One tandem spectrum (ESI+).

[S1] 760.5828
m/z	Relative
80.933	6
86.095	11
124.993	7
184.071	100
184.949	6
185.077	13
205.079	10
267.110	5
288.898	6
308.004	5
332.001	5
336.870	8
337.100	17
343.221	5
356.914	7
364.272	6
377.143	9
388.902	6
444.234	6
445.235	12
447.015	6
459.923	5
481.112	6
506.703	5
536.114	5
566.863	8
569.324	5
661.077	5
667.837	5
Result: phosphatidylcholine; PC 34:1; C42H82NO8P; [M+H]+. It comes off at 7.5 min.
Annotated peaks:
86.095 = C5H12N+
184.071 = C5H15NO4P+
267.110 = C14H20O3P+

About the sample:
Mass spectrometer: maXis
Run type: blank
Project: Letrozole Treated Mice Fecal Metabolome
MassIVE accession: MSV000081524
